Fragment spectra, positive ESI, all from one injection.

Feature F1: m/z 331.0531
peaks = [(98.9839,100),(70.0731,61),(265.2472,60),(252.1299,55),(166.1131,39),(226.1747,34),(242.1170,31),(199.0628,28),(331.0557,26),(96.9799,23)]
No confident match or formula. Retention 3542 s.

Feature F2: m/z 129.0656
peaks = [(129.0655,100,"precursor"),(84.0685,64),(83.0600,29,"C4H7N2+ (loss of CH2O2)"),(73.0763,20,"C3H9N2+ (loss of C2O2)"),(56.0501,15,"C3H6N+ (loss of C2H3NO2)"),(72.0446,12,"C3H6NO+ (loss of C2H3NO)"),(44.0503,9,"C2H6N+ (loss of C3H3NO2)"),(57.0575,6),(60.0459,6),(68.0486,4,"C4H6N+ (loss of CH3NO2)")]
Likely formula C5H8N2O2 ([M+H]+, ion C5H9N2O2+). Retention 3545 s.
Possible structures for C5H8N2O2 [M+H]+ (probability): 2-(4,5-dihydroimidazol-1-yl)acetic acid, O=C(O)CN1C=NCC1 (in silico) (0.13); 1,2,3,6-tetrahydropyrazine-5-carboxylic acid, O=C(O)C1=NCCNC1 (0.05); 3-methyl-4,5-dihydroimidazole-4-carboxylic acid, CN1C=NCC1C(=O)O (0.04); 1-methyl-4,5-dihydroimidazole-4-carboxylic acid, CN1C=NC(C(=O)O)C1 (0.04); something else (0.74)

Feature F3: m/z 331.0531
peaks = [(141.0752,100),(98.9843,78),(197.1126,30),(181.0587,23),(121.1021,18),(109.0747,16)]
Unassigned. Retention 3586 s.

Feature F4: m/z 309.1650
peaks = [(225.1221,100,"C11H17N2O3+ (loss of CH8O4)"),(84.0808,74,"C5H10N+"),(130.0862,36,"C6H12NO2+"),(128.0695,34,"C6H10NO2+"),(273.1447,22,"C12H21N2O5+ (loss of 2 H2O)"),(110.0590,18,"C6H8NO+"),(142.0869,18),(81.0329,16,"C5H5O+"),(208.0933,15),(133.0605,10)]
[M+H]+ of C12H24N2O7. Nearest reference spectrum fructosyl-lysine, NC(CCCCNCC(=O)C(O)C(O)C(O)CO)C(=O)O; the fit is partial, so an isomer is as likely. Compound class: Organic acids and derivatives > Carboxylic acids and derivatives. Retention 3599 s.

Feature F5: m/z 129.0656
peaks = [(129.0655,100,"precursor"),(84.0691,49),(73.0768,20,"C3H9N2+ (loss of C2O2)"),(44.0494,19,"C2H6N+ (loss of C3H3NO2)"),(72.0456,13),(83.0602,11,"C4H7N2+ (loss of CH2O2)"),(56.0477,8),(49.0745,4),(58.0264,3),(56.0123,3,"C2H2NO+ (loss of C3H7NO)")]
Likely formula C5H8N2O2 ([M+H]+, ion C5H9N2O2+). Likely class: Carboxylic acids and derivatives. Retention 3615 s.
Possible structures for C5H8N2O2 [M+H]+ (probability): 2-(4,5-dihydroimidazol-1-yl)acetic acid, O=C(O)CN1C=NCC1 (in silico) (0.13); 1,2,3,6-tetrahydropyrazine-5-carboxylic acid, O=C(O)C1=NCCNC1 (0.05); 3-methyl-4,5-dihydroimidazole-4-carboxylic acid, CN1C=NCC1C(=O)O (0.04); 1-methyl-4,5-dihydroimidazole-4-carboxylic acid, CN1C=NC(C(=O)O)C1 (0.04); something else (0.74)

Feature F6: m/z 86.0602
peaks = [(56.0499,100,"C3H6N+ (loss of CH2O)"),(58.0657,14,"C3H8N+ (loss of CO)"),(41.0263,11),(86.0589,8),(42.0339,5,"C2H4N+ (loss of C2H4O)"),(44.0509,4),(44.0109,2)]
Likely formula C4H7NO ([M+H]+, ion C4H8NO+). Retention 3618 s.

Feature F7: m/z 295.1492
peaks = [(116.0704,100,"C5H10NO2+"),(70.0653,78,"C4H8N+"),(259.1278,49,"C11H19N2O5+ (loss of 2 H2O)"),(114.0547,20,"C5H8NO2+"),(211.1067,18,"C10H15N2O3+ (loss of CH8O4)"),(132.0651,14,"C5H10NO3+"),(144.0655,12,"C6H10NO3+"),(162.0719,12),(277.1389,11,"C11H21N2O6+ (loss of H2O)"),(160.0600,10,"C6H10NO4+")]
Likely formula C11H22N2O7 ([M+H]+, ion C11H23N2O7+). Likely class: Carboxylic acids and derivatives. Retention 3626 s.
Possible structures for C11H22N2O7 [M+H]+ (probability): NCCCC(NCC(=O)C(O)C(O)C(O)CO)C(=O)O (0.15); NC(CCCNCC(=O)C(O)C(O)C(O)CO)C(=O)O (in silico) (0.12); NC(CCCNCC1(O)OCC(O)C(O)C1O)C(=O)O (0.04); something else (0.69)

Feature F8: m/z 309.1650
peaks = [(225.1228,100,"C11H17N2O3+ (loss of CH8O4)"),(128.0705,88,"C6H10NO2+"),(84.0810,59,"C5H10N+"),(130.0861,41,"C6H12NO2+ (piece *CCCCC(N)C(=O)O)"),(273.1430,33,"C12H21N2O5+ (loss of 2 H2O)"),(110.0597,16,"C6H8NO+"),(81.0337,14,"C5H5O+"),(96.0440,10,"C5H6NO+"),(309.1642,8,"precursor"),(255.1335,8,"C12H19N2O4+ (loss of 3 H2O)")]
fructosyl-lysine, C12H24N2O7, [M+H]+, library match (level 2). SMILES NC(CCCCNCC(=O)C(O)C(O)C(O)CO)C(=O)O. Retention 3633 s.

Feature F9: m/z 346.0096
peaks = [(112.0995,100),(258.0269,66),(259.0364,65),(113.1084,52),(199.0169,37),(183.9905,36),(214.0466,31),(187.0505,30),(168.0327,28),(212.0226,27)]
No confident match or formula. Retention 3664 s.

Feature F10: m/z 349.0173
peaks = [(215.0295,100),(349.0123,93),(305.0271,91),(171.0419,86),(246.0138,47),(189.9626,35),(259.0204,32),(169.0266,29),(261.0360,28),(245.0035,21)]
Unknown. Retention 3684 s.

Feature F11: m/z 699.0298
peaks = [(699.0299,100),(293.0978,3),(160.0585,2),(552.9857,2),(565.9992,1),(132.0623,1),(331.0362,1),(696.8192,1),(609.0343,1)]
No annotation. Retention 3819 s.

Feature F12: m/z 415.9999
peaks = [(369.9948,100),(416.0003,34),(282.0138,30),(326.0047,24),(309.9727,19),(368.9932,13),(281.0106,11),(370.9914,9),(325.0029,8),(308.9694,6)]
No annotation. Retention 3824 s.

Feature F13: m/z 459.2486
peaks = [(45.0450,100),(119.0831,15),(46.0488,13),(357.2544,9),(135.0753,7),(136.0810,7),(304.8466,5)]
Not annotated. Retention 3862 s.

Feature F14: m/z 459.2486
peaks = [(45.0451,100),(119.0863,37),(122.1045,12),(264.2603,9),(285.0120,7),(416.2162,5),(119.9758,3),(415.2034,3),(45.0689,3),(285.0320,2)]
Not annotated. Retention 3952 s.

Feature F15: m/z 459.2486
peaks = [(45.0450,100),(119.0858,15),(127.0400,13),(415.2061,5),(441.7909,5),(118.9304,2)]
Unassigned. Retention 3989 s.

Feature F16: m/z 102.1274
peaks = [(41.0387,100,"C3H5+ (loss of C3H11N)"),(102.1273,32,"precursor"),(43.0558,21),(56.0514,20)]
The ion is C6H16N+. Retention 4020 s.

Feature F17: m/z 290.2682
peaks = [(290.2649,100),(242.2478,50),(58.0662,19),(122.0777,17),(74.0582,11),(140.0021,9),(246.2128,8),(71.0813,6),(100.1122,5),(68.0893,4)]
Not annotated. Retention 4118 s.

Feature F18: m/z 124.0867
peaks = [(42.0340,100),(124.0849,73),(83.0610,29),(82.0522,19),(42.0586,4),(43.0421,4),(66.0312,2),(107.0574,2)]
Unassigned. Retention 4454 s.

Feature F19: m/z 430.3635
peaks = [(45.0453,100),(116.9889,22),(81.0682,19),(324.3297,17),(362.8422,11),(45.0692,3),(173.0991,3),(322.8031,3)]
Unknown. Retention 5308 s.

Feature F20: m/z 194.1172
peaks = [(135.0442,100,"C8H7O2+ (loss of C3H9N)"),(194.1178,46,"precursor"),(107.0481,18,"C7H7O+ (loss of C4H9NO)"),(109.0989,9),(134.8869,4)]
The ion is C11H16NO2+. Retention 5569 s.

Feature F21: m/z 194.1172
peaks = [(135.0436,100,"C8H7O2+ (loss of C3H9N)"),(58.0660,42,"C3H8N+"),(194.1151,12,"precursor"),(151.1088,3)]
Likely formula C11H15NO2 ([M+H]+, ion C11H16NO2+). Retention 5736 s.
Possible structures for C11H15NO2 [M+H]+ (probability): 1,3-Benzodioxolylbutanamine, CCC(N)Cc1ccc2c(c1)OCO2 (0.26); 3-[[ethyl(methyl)amino]methyl]benzoic acid, CCN(C)Cc1cccc(C(=O)O)c1 (0.07); CNC(C)Cc1cccc(C(=O)O)c1 (in silico) (0.03); something else (0.64)

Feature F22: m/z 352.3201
peaks = [(109.1008,100,"C8H13+"),(81.0703,98,"C6H9+"),(83.0865,66,"C6H11+"),(95.0855,65,"C7H11+"),(335.2932,54,"C22H39O2+ (loss of NH3)"),(141.1266,52,"C9H17O+"),(57.0708,44,"C4H9+"),(142.1573,42),(123.1170,42,"C9H15+"),(67.0542,34,"C5H7+")]
Tentative composition C22H42NO2+. Retention 6124 s.

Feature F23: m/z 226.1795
peaks = [(81.0700,100,"C6H9+"),(95.0860,67,"C7H11+"),(69.0695,60,"C5H9+"),(55.0548,49,"C4H7+"),(93.0698,43,"C7H9+"),(107.0856,39,"C8H11+"),(67.0545,34,"C5H7+"),(114.0899,32),(57.0704,30,"C4H9+"),(97.0637,29,"C6H9O+")]
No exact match. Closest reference: FA 13:1;O2 ([M+H-H2O]+ 227.1642), shifted by -0.9840 (+HN -O). Ion formula C13H24NO2+. The link is tentative. Retention 6126 s.

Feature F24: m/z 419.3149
peaks = [(71.0856,100,"C5H11+"),(149.0227,88,"C8H5O3+"),(85.1012,54,"C6H13+"),(57.0701,45,"C4H9+"),(43.0548,21,"C3H7+"),(150.0255,3),(167.0331,3,"C8H7O4+")]
[M+H]+ of Bis(3,5,5-trimethylhexyl) phthalate (C26H42O4); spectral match. CC(CCOC(=O)c1ccccc1C(=O)OCCC(C)CC(C)(C)C)CC(C)(C)C A positional isomer or stereoisomer could give the same spectrum. Retention 6129 s.

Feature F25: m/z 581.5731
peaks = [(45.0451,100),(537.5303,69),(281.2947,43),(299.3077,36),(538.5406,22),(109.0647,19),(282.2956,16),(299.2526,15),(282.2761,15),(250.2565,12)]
Unknown. Retention 6148 s.

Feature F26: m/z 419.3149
peaks = [(71.0852,100,"C5H11+"),(149.0223,81,"C8H5O3+"),(85.1015,46,"C6H13+"),(43.0553,28),(57.0710,16),(81.0688,13),(53.0399,10),(138.0862,10),(100.1123,7),(97.0225,6)]
C26H42O4, seen as [M+H]+. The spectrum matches Bis(3,5,5-trimethylhexyl) phthalate, CC(CCOC(=O)c1ccccc1C(=O)OCCC(C)CC(C)(C)C)CC(C)(C)C (MSI level 2). The isomer Maxacalcitol (C=C1C(=CC=C2CCCC3(C)C2CCC3C(C)OCCC(C)(C)O)CC(O)CC1O) fits about as well. Retention 6161 s.

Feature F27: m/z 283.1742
peaks = [(45.0341,100,"C2H5O+"),(89.0602,79,"C4H9O2+"),(177.0878,24),(147.0895,9),(43.0557,8),(97.0638,6,"C6H9O+"),(42.0351,5),(89.0956,3),(265.1194,3)]
Hexaethylene glycol, OCCOCCOCCOCCOCCOCCO or a close isomer (C12H26O7, [M+H]+). Likely class: Organooxygen compounds. Retention 6174 s.
Possible structures for C12H26O7 [M+H]+ (probability): Hexaethylene glycol, OCCOCCOCCOCCOCCOCCO (0.47); something else (0.53)

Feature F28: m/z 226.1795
peaks = [(93.0697,100,"C7H9+"),(55.0536,96,"C4H7+"),(83.0836,90),(57.0696,70,"C4H9+"),(79.0533,69,"C6H7+"),(70.0644,67,"C4H8N+"),(163.1460,65),(135.1181,63),(97.1020,61,"C7H13+"),(180.1727,55)]
The ion is C13H24NO2+. Retention 6182 s.

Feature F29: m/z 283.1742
peaks = [(45.0340,100,"C2H5O+"),(89.0596,40,"C4H9O2+"),(238.1909,13),(55.0560,11),(85.0652,8,"C5H9O+"),(177.0858,8),(133.0855,7,"C6H13O3+"),(267.0137,6),(195.1203,6),(91.0543,4)]
Hexaethylene glycol, OCCOCCOCCOCCOCCOCCO or a close isomer (C12H26O7, [M+H]+). Likely class: Organooxygen compounds. Retention 6205 s.
Possible structures for C12H26O7 [M+H]+ (probability): Hexaethylene glycol, OCCOCCOCCOCCOCCOCCO (0.46); something else (0.54)

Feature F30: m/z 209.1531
peaks = [(107.0846,100,"C8H11+"),(55.0544,78,"C4H7+"),(147.1160,74,"C11H15+ (loss of C2H6O2)"),(149.1295,60),(43.0173,56,"C2H3O+"),(81.0695,52,"C6H9+"),(79.0533,41,"C6H7+"),(80.0608,39),(131.0487,39),(67.0553,39)]
The ion is C13H21O2+. Retention 6245 s.

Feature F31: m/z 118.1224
peaks = [(72.0811,100,"C4H10N+ (loss of C2H6O)"),(59.0730,100),(44.0497,87,"C2H6N+ (loss of C4H10O)"),(58.0655,83,"C3H8N+ (loss of C3H8O)"),(74.0966,66,"C4H12N+ (loss of C2H4O)"),(100.1115,40,"C6H14N+ (loss of H2O)"),(45.0334,30,"C2H5O+ (loss of C4H11N)"),(118.1227,30,"precursor"),(86.0971,7),(116.0596,3)]
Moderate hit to N,N-Diethylethanolamine, CCN(CC)CCO; C6H15NO as [M+H]+. The formula is firmer than the structure. Belongs to Organonitrogen compounds. Retention 6266 s.

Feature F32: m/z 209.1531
peaks = [(95.0849,100,"C7H11+"),(55.0539,93,"C4H7+"),(81.0696,41,"C6H9+"),(93.0708,31,"C7H9+"),(69.0698,31,"C5H9+"),(145.0984,29),(97.0634,29),(132.0840,23),(139.0573,22),(95.0590,17)]
The ion is C13H21O2+. Retention 6267 s.

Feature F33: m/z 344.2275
peaks = [(89.0593,100,"C4H9O2+ (piece *CCOCCO)"),(133.0850,57,"C6H13O3+ (piece *CCOCCOCCO)"),(45.0340,40,"C2H5O+"),(45.0433,19),(88.0748,17),(210.1853,12,"C13H24NO+"),(327.1924,9),(46.0377,7),(236.0513,7),(115.0524,6)]
[M+NH4]+ of C14H30O8: heptaethylene glycol, OCCOCCOCCOCCOCCOCCOCCO. Likely class: Organooxygen compounds. Retention 6275 s.
Possible structures for C14H30O8 [M+NH4]+ (probability): heptaethylene glycol, OCCOCCOCCOCCOCCOCCOCCO (0.94); something else (0.06)

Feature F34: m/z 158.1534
peaks = [(102.0913,100,"C5H12NO+ (loss of C4H8)"),(83.0743,100),(46.0290,97,"CH4NO+"),(81.0320,55),(57.0702,44,"C4H9+"),(158.1554,41,"precursor"),(41.0402,29),(83.1111,5)]
Likely formula C9H19NO ([M+H]+, ion C9H20NO+). Retention 6281 s.

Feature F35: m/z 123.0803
peaks = [(123.0805,100,"precursor"),(81.0700,80,"C6H9+ (loss of C2H2O)"),(55.0527,33),(67.0526,32),(55.0181,30,"C3H3O+ (loss of C5H8)"),(91.0542,30,"C7H7+ (loss of CH4O)"),(108.0587,28),(41.0385,25,"C3H5+ (loss of C5H6O)"),(79.0531,25,"C6H7+ (loss of C2H4O)"),(69.0333,22,"C4H5O+ (loss of C4H6)")]
Likely formula C8H10O ([M+H]+, ion C8H11O+). Likely class: Phenols. Retention 6298 s.
Possible structures for C8H10O [M+H]+ (probability): 3,4-Xylenol, Cc1ccc(O)cc1C (0.30); 2,3-dimethylphenol, Cc1cccc(O)c1C (0.07); 2,4-dimethylphenol, Cc1ccc(O)c(C)c1 (0.04); 4-Methylanisole, COc1ccc(C)cc1 (0.04); 2,6-Xylenol, Cc1cccc(C)c1O (0.03); something else (0.52)

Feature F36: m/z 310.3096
peaks = [(81.0701,100,"C6H9+"),(111.1175,71,"C8H15+"),(57.0704,69,"C4H9+"),(109.1012,53,"C8H13+"),(83.0863,49,"C6H11+"),(310.3087,48,"precursor"),(97.1009,45,"C7H13+"),(67.0549,40,"C5H7+"),(142.1224,37,"C8H16NO+"),(55.0537,33,"C4H7+")]
The ion is C20H40NO+. Retention 6302 s.

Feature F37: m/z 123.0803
peaks = [(67.0546,100,"C5H7+ (loss of C3H4O)"),(123.0800,85,"precursor"),(43.0182,68,"C2H3O+ (loss of C6H8)"),(95.0585,59),(43.0544,51,"C3H7+ (loss of C5H4O)"),(108.0756,50),(77.0382,44,"C6H5+ (loss of C2H6O)"),(105.0703,44,"C8H9+ (loss of H2O)"),(68.0306,34),(65.0371,28)]
The ion is C8H11O+. Retention 6319 s.

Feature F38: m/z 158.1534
peaks = [(46.0294,100,"CH4NO+"),(41.0395,54,"C3H5+"),(74.0595,23,"C3H8NO+ (loss of C6H12)"),(158.1516,22),(57.0693,20,"C4H9+")]
Likely formula C9H19NO ([M+H]+, ion C9H20NO+). Retention 6351 s.

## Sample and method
Organism or sample type: Homo sapiens
MS platform: 6545 Q-TOF LC/MS
Run details: dose: 20 uL injection
Project: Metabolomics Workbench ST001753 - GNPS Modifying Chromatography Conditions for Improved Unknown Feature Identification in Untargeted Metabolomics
Tags: GNPS
Accession: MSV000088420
